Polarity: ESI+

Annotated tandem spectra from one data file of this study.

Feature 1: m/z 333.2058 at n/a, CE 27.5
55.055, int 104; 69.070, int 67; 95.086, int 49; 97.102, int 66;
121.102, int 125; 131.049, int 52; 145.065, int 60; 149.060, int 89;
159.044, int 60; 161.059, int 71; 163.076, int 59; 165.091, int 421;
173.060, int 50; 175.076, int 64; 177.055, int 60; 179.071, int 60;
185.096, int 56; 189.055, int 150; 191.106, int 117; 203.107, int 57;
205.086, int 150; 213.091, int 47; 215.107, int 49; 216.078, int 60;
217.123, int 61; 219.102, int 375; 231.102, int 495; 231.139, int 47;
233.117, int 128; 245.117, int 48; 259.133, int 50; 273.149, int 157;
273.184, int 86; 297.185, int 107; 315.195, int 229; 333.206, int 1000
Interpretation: Likely formula C20H28O4 ([M+H]+, ion C20H29O4+). Confidence 0.84.
Peaks: 333.206 C20H29O4+ (precursor); 315.195 C20H27O3+ loss of H2O; 297.185 C20H25O2+ loss of 2 H2O; 273.184 C18H25O2+ loss of C2H4O2; 273.149 C17H21O3+ loss of C3H8O; 259.133 C16H19O3+ loss of C4H10O; 245.117 C15H17O3+ loss of C5H12O; 233.117 C14H17O3+; 231.139 C15H19O2+; 231.102 C14H15O3+; 219.102 C13H15O3+; 217.123 C14H17O2+; 216.078 C13H12O3+•; 215.107 C14H15O2+; 205.086 C12H13O3+; 203.107 C13H15O2+; 191.106 C12H15O2+; 189.055 C11H9O3+; 185.096 C13H13O+; 179.071 C10H11O3+; 177.055 C10H9O3+; 175.076 C11H11O2+; 173.060 C11H9O2+; 165.091 C10H13O2+; 163.076 C10H11O2+; 161.059 C10H9O2+; 159.044 C10H7O2+; 149.060 C9H9O2+; 145.065 C10H9O+; 131.049 C9H7O+; 121.102 C9H13+; 97.102 C7H13+; 95.086 C7H11+; 69.070 C5H9+; 55.055 C4H7+
Possible structures for C20H28O4 [M+H]+ (probability): CC(CO)c1cc2c(c(O)c1O)C1(C)CCCC(C)(C)C1CC2=O: 0.07; CC(C)c1cc2c(c(O)c1O)C1(C)CCCC(C)(C)C1C(O)C2=O: 0.03; none of these: 0.90

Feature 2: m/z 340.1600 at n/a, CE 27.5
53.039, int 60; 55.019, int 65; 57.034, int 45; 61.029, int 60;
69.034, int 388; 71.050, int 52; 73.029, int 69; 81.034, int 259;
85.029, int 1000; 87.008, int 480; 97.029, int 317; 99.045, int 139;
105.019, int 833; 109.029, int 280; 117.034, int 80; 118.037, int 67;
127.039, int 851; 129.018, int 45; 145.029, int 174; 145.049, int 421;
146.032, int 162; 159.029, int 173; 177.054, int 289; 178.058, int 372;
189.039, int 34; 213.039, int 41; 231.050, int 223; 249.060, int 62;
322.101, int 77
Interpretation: Likely formula C13H22O9 ([M+NH4]+, ion C13H26NO9+). Confidence 0.97.
Peaks: 177.054 C10H9O3+; 159.029 C6H7O5+; 145.049 C6H9O4+; 145.029 C9H5O2+; 129.018 C5H5O4+; 127.039 C6H7O3+; 117.034 C8H5O+; 109.029 C6H5O2+; 105.019 C3H5O4+; 99.045 C5H7O2+; 97.029 C5H5O2+; 87.008 C3H3O3+; 85.029 C4H5O2+; 81.034 C5H5O+; 73.029 C3H5O2+; 71.050 C4H7O+; 69.034 C4H5O+; 61.029 C2H5O2+; 57.034 C3H5O+; 55.019 C3H3O+; 53.039 C4H5+
Possible structures for C13H22O9 [M+NH4]+ (probability): CCCCOC1OC(COC(=O)CC(=O)O)C(O)C(O)C1O (in silico): 0.11; CC(C)COC1OC(COC(=O)CC(=O)O)C(O)C(O)C1O (in silico): 0.03; none of these: 0.86

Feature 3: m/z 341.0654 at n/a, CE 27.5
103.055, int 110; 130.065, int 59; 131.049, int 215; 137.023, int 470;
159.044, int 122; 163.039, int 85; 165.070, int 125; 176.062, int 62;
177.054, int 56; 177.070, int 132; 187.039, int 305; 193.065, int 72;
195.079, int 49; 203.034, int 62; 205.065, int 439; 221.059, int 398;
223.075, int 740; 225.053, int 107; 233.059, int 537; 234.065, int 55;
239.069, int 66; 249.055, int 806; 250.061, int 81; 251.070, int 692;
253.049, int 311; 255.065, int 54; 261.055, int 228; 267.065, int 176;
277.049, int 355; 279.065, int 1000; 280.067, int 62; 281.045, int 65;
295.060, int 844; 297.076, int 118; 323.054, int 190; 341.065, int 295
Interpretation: Composition C18H13O7+; not identified further. Confidence 0.99.
Peaks: 341.065 C18H13O7+ (precursor); 297.076 C17H13O5+ loss of CO2; 295.060 C17H11O5+ loss of CH2O2; 281.045 C16H9O5+ loss of C2H4O2; 279.065 C17H11O4+ loss of CH2O3; 277.049 C17H9O4+ loss of CH2O2 + H2O; 267.065 C16H11O4+ loss of C2H2O3; 261.055 C17H9O3+ loss of CH4O4; 255.065 C15H11O4+ loss of C3H2O3; 253.049 C15H9O4+ loss of C3H4O3; 251.070 C16H11O3+ loss of C2H2O4; 249.055 C16H9O3+ loss of C2H4O4; 233.059 C16H9O2+; 223.075 C15H11O2+; 221.059 C15H9O2+; 205.065 C15H9O+; 203.034 C11H7O4+; 193.065 C14H9O+; 187.039 C11H7O3+; 177.070 C14H9+; 177.054 C10H9O3+; 165.070 C13H9+; 163.039 C9H7O3+; 159.044 C10H7O2+; 137.023 C7H5O3+; 131.049 C9H7O+; 103.055 C8H7+
Possible structures (probability): Przewalskinic acid A, O=C(O)C=Cc1ccc(O)c2c1C(C(=O)O)C(c1ccc(O)c(O)c1)O2 as [M+H-H2O]+: 0.30; Salvianolic acid G, O=C(O)C1Cc2ccc(O)c3c2C(=Cc2ccc(O)c(O)c2O3)C1=O as [M+H]+: 0.07; O=C(O)C=Cc1ccc(O)c(O)c1C(=Cc1ccc(O)c(O)c1)C(=O)O as [M+H-H2O]+: 0.04; none of these: 0.59

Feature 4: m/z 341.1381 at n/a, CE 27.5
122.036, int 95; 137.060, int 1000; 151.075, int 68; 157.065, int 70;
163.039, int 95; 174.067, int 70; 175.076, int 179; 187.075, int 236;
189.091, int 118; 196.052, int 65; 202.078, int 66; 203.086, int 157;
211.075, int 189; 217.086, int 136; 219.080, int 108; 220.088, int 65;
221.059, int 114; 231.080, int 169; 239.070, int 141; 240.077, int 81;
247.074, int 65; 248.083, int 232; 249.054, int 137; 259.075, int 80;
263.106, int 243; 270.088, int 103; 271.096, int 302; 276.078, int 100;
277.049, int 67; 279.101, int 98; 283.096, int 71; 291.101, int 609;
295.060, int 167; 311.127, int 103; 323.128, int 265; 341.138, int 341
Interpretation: Composition C20H21O5+; not identified further. Confidence 1.00.
Peaks: 341.138 C20H21O5+ (precursor); 323.128 C20H19O4+ loss of H2O; 311.127 C19H19O4+ loss of CH2O; 291.101 C19H15O3+ loss of CH6O2; 283.096 C17H15O4+ loss of C3H6O; 279.101 C18H15O3+ loss of C2H6O2; 276.078 C18H12O3+•; 271.096 C16H15O4+ loss of C4H6O; 263.106 C18H15O2+ loss of C2H6O3; 259.075 C18H11O2+ loss of C2H10O3; 248.083 C17H12O2+•; 239.070 C15H11O3+; 231.080 C17H11O+; 221.059 C15H9O2+; 219.080 C16H11O+; 217.086 C13H13O3+; 211.075 C14H11O2+; 203.086 C16H11+; 189.091 C12H13O2+; 187.075 C12H11O2+; 175.076 C11H11O2+; 163.039 C9H7O3+; 157.065 C11H9O+; 151.075 C9H11O2+; 137.060 C8H9O2+

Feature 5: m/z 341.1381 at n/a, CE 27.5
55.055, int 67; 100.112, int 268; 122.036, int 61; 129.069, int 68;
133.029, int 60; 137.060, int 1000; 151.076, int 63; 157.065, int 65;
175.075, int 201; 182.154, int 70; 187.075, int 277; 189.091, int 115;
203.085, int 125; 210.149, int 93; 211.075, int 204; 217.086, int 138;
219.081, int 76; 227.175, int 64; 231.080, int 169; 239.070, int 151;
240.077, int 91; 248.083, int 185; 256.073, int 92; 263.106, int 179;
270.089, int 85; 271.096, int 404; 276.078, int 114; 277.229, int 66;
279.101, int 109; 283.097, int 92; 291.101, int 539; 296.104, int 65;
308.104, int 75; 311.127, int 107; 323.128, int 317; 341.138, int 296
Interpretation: Composition C20H21O5+; not identified further. Confidence 1.00.
Peaks: 341.138 C20H21O5+ (precursor); 323.128 C20H19O4+ loss of H2O; 311.127 C19H19O4+ loss of CH2O; 291.101 C19H15O3+ loss of CH6O2; 283.097 C17H15O4+ loss of C3H6O; 279.101 C18H15O3+ loss of C2H6O2; 276.078 C18H12O3+•; 271.096 C16H15O4+ loss of C4H6O; 263.106 C18H15O2+ loss of C2H6O3; 248.083 C17H12O2+•; 239.070 C15H11O3+; 231.080 C17H11O+; 219.081 C16H11O+; 217.086 C13H13O3+; 211.075 C14H11O2+; 203.085 C16H11+; 189.091 C12H13O2+; 187.075 C12H11O2+; 175.075 C11H11O2+; 157.065 C11H9O+; 151.076 C9H11O2+; 137.060 C8H9O2+; 133.029 C8H5O2+; 129.069 C10H9+; 55.055 C4H7+

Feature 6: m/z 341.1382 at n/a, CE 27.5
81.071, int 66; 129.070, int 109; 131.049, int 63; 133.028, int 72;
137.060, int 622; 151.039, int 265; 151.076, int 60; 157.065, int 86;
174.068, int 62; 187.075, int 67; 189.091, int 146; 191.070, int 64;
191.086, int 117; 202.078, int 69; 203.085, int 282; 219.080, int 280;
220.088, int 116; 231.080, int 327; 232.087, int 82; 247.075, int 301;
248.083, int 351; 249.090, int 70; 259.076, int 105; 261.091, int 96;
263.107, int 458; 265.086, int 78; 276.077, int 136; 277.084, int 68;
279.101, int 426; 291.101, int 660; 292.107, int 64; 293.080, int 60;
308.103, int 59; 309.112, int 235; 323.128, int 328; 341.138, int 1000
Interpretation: Composition C20H21O5+; not identified further. Confidence 1.00.
Peaks: 341.138 C20H21O5+ (precursor); 323.128 C20H19O4+ loss of H2O; 309.112 C19H17O4+ loss of CH4O; 291.101 C19H15O3+ loss of CH6O2; 279.101 C18H15O3+ loss of C2H6O2; 276.077 C18H12O3+•; 265.086 C17H13O3+ loss of C3H8O2; 263.107 C18H15O2+ loss of C2H6O3; 261.091 C18H13O2+ loss of C2H8O3; 259.076 C18H11O2+ loss of C2H10O3; 248.083 C17H12O2+•; 247.075 C17H11O2+ loss of C3H10O3; 231.080 C17H11O+; 220.088 C16H12O+•; 219.080 C16H11O+; 203.085 C16H11+; 202.078 C16H10+•; 191.086 C15H11+; 191.070 C11H11O3+; 189.091 C12H13O2+; 187.075 C12H11O2+; 157.065 C11H9O+; 151.076 C9H11O2+; 151.039 C8H7O3+; 137.060 C8H9O2+; 133.028 C8H5O2+; 131.049 C9H7O+; 129.070 C10H9+; 81.071 C6H9+

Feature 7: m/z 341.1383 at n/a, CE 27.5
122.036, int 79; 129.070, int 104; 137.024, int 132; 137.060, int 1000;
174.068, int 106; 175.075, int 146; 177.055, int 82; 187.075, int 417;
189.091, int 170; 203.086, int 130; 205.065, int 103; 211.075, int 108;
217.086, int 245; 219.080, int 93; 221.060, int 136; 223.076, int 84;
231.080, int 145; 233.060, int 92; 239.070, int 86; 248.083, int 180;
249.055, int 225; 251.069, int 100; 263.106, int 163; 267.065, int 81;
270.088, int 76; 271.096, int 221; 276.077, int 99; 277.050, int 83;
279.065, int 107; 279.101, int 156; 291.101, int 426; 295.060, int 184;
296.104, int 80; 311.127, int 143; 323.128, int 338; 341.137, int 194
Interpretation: Composition C20H21O5+; not identified further. Confidence 1.00.
Peaks: 341.137 C20H21O5+ (precursor); 323.128 C20H19O4+ loss of H2O; 311.127 C19H19O4+ loss of CH2O; 291.101 C19H15O3+ loss of CH6O2; 279.101 C18H15O3+ loss of C2H6O2; 279.065 C17H11O4+ loss of C3H10O; 271.096 C16H15O4+ loss of C4H6O; 267.065 C16H11O4+ loss of C4H10O; 263.106 C18H15O2+ loss of C2H6O3; 248.083 C17H12O2+•; 239.070 C15H11O3+; 231.080 C17H11O+; 223.076 C15H11O2+; 221.060 C15H9O2+; 219.080 C16H11O+; 217.086 C13H13O3+; 211.075 C14H11O2+; 205.065 C15H9O+; 203.086 C16H11+; 189.091 C12H13O2+; 187.075 C12H11O2+; 177.055 C10H9O3+; 175.075 C11H11O2+; 174.068 C11H10O2+•; 137.060 C8H9O2+; 137.024 C7H5O3+; 129.070 C10H9+

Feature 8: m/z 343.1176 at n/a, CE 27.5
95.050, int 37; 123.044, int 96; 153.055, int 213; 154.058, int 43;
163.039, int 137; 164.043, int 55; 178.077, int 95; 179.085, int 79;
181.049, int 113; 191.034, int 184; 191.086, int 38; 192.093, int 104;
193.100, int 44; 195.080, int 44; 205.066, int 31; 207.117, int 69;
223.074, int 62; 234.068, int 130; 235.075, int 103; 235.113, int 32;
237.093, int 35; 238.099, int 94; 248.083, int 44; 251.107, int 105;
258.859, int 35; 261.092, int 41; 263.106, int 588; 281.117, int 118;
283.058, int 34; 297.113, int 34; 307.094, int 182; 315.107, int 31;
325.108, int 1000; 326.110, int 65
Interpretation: Likely formula C19H18O6 ([M+H]+, ion C19H19O6+). Confidence 0.89.
Peaks: 325.108 C19H17O5+ loss of H2O; 281.117 C18H17O3+ loss of CH2O3; 263.106 C18H15O2+ loss of CH4O4; 261.092 C18H13O2+ loss of CH6O4; 251.107 C17H15O2+ loss of C2H4O4; 235.075 C16H11O2+; 234.068 C16H10O2+•; 207.117 C16H15+; 195.080 C14H11O+; 192.093 C15H12+•; 191.034 C10H7O4+; 181.049 C9H9O4+; 179.085 C14H11+; 163.039 C9H7O3+; 153.055 C8H9O3+; 123.044 C7H7O2+
